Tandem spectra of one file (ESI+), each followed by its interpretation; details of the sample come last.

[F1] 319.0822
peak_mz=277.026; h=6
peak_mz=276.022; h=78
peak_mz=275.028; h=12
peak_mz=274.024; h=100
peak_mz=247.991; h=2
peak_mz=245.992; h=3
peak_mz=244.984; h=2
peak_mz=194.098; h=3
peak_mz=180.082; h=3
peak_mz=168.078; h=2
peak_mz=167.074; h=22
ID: C16H19BrN2, seen as [M+H]+; assigned to Brompheniramine, CN(C)CCC(c1ccc(Br)cc1)c1ccccn1. Retention 3.7 min.
Ranked candidates for C16H19BrN2 [M+H]+: Brompheniramine, CN(C)CCC(c1ccc(Br)cc1)c1ccccn1 (100%); other (0%)
Peak formulas, by exact mass: 274.024: C14H13BrN+ loss of C2H7N

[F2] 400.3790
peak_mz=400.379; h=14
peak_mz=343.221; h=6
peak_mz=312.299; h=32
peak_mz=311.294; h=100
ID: Ion formula C24H50NO3+; adduct and structure open. Retention 7.4 min.
Ranked candidates for C24H50NO3 [M]+: 2-hydroxyethyl-dimethyl-(2-octadecanoyloxyethyl)azanium, CCCCCCCCCCCCCCCCCC(=O)OCC[N+](C)(C)CCO (46%); other (54%)
Peak formulas, by exact mass: 311.294: C20H39O2+ loss of C4H11NO; 400.379: C24H50NO3+ (precursor)

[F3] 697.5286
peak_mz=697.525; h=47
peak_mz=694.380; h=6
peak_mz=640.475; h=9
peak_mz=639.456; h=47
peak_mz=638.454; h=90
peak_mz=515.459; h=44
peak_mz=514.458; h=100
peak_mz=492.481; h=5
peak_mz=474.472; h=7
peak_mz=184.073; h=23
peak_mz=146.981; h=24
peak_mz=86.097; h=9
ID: Likely formula C37H75N2O6P ([M+Na]+, ion C37H75N2NaO6P+). Retention 7.6 min.
Peak formulas, by exact mass: 86.097: C5H12N+; 474.472: C32H60NO+; 638.454: C34H66NNaO6P+ loss of C3H9N; 640.475: C34H68NNaO6P+ loss of C3H7N; 697.525: C37H75N2NaO6P+ (precursor)

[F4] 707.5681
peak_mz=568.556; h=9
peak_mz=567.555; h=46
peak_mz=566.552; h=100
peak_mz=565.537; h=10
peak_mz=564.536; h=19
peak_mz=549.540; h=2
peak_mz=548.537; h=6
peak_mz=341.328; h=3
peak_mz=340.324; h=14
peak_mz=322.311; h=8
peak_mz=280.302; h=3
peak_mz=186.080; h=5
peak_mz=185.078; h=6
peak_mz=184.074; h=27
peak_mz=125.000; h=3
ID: Ion formula C38H80N2O7P+; adduct and structure open. Retention 8.1 min.
Peak formulas, by exact mass: 184.074: C5H15NO4P+; 322.311: C21H40NO+; 340.324: C21H42NO2+; 564.536: C36H70NO3+; 566.552: C36H72NO3+

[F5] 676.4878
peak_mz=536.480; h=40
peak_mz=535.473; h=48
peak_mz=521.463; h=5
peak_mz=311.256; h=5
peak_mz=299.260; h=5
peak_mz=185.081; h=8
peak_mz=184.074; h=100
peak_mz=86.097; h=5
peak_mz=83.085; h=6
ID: Ion formula C36H71NO8P+; adduct and structure open. Likely class: Glycerophospholipids. Retention 8.2 min.
Peak formulas, by exact mass: 83.085: C6H11+; 86.097: C5H12N+; 184.074: C5H15NO4P+; 185.081: C9H13O4+; 299.260: C18H35O3+; 521.463: C33H61O4+; 535.473: C34H63O4+; 536.480: C30H67NO4P+

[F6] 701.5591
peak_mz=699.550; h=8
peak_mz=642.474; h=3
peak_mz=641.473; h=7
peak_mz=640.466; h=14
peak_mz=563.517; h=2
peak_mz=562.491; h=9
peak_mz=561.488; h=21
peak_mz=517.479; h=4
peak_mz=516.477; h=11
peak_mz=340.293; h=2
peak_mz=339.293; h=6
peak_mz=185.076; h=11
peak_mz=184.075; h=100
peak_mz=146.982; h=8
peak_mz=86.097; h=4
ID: Lipid SM 34:2;O2 (C39H77N2O6P, [M+H]+); chains and positions are not fixed. Retention 8.5 min.
Peak formulas, by exact mass: 516.477: C34H62NO2+

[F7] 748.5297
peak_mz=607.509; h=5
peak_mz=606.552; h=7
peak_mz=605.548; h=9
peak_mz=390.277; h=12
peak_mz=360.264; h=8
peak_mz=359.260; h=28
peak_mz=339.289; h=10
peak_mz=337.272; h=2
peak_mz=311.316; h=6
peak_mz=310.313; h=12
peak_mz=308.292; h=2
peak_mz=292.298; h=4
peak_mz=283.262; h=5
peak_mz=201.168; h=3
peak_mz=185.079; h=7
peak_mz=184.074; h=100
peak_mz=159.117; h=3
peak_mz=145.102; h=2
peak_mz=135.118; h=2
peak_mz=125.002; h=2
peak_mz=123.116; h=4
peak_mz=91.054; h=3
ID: Ion formula C43H75NO7P+; adduct and structure open. Likely class: Glycerophospholipids. Retention 8.7 min.
Peak formulas, by exact mass: 184.074: C5H15NO4P+; 283.262: C18H35O2+; 310.313: C20H40NO+; 339.289: C21H39O3+; 359.260: C23H35O3+; 607.509: C41H67O3+

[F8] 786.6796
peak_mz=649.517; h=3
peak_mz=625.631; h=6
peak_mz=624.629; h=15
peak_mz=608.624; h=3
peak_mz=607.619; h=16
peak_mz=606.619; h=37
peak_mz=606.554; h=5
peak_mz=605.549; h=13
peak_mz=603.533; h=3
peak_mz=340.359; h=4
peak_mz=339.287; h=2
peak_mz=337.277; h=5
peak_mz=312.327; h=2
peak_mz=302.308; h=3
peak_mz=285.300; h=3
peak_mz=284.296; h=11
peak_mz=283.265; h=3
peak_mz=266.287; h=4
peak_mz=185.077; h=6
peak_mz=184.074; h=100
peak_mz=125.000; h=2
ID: [M+H]+ of C46H91NO8. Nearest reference: HexCer 40:0;O2; the fit is partial. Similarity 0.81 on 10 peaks. Retention 8.8 min.
Peak formulas, by exact mass: 266.287: C18H36N+; 284.296: C18H38NO+; 302.308: C18H40NO2+; 340.359: C22H46NO+; 606.619: C40H80NO2+; 624.629: C40H82NO3+

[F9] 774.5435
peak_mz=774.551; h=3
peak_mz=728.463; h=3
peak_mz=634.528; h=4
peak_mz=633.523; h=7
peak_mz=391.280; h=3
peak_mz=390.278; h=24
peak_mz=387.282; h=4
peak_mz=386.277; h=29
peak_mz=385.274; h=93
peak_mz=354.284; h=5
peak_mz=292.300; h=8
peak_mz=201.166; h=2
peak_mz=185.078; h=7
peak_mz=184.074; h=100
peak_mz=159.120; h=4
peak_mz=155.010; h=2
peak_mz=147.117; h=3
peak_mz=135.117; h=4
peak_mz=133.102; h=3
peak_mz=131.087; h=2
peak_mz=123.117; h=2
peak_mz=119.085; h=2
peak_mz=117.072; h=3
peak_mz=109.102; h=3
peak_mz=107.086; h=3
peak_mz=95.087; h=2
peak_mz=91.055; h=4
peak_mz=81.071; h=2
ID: Ion formula C45H77NO7P+; adduct and structure open. Retention 9.3 min.
Peak formulas, by exact mass: 184.074: C5H15NO4P+; 292.300: C20H38N+; 774.551: C45H77NO7P+ (precursor)

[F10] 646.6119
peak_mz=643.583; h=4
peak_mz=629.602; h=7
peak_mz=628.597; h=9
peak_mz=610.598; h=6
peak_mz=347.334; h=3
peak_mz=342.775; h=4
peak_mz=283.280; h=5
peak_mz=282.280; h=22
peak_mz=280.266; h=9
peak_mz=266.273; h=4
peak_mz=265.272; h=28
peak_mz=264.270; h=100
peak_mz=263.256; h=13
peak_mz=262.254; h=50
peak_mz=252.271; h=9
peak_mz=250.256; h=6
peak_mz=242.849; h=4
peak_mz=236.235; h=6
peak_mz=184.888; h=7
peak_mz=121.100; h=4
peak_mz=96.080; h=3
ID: [M+H]+ of Cer 42:3;O2, C42H79NO3 (rule-based lipid annotation). Retention 9.5 min.
Peak formulas, by exact mass: 250.256: C17H32N+; 252.271: C17H34N+; 262.254: C18H32N+; 264.270: C18H34N+; 280.266: C18H34NO+; 282.280: C18H36NO+; 610.598: C42H76NO+ loss of 2 H2O

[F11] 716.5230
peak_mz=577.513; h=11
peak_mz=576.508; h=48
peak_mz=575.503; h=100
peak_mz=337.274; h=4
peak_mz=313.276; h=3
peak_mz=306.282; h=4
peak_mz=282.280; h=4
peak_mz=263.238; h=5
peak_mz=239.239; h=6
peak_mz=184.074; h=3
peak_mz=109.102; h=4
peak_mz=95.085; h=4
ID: Fragments are those of a phosphatidylethanolamine. Mass fits PE 34:2, C39H74NO8P, as [M+H]+. Retention 9.5 min.
Peak formulas, by exact mass: 109.102: C8H13+; 239.239: C16H31O+; 263.238: C18H31O+; 282.280: C18H36NO+; 575.503: C37H67O4+

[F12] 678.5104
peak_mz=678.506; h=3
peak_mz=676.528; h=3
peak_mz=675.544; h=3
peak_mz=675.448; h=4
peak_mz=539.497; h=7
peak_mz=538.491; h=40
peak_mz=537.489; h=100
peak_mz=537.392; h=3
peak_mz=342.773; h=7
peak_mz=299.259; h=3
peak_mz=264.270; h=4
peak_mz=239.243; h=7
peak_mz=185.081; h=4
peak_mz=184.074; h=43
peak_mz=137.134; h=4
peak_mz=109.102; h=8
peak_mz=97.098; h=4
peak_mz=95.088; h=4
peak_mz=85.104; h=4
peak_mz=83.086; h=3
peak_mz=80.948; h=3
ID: Ion formula C36H73NO8P+; adduct and structure open. Retention 9.6 min.
Peak formulas, by exact mass: 109.102: C8H13+; 184.074: C5H15NO4P+; 185.081: C9H13O4+; 537.489: C34H65O4+; 678.506: C36H73NO8P+ (precursor)

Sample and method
Sample origin: Homo sapiens
Instrument: maXis
Preparation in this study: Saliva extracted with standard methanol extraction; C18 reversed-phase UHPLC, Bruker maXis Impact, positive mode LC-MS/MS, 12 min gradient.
Sample metadata: material: saliva; extract: methanol; time: time point 4; method: Vials
Data set: SEED - Saliva Metabolomics
Tags: SEED, Saliva
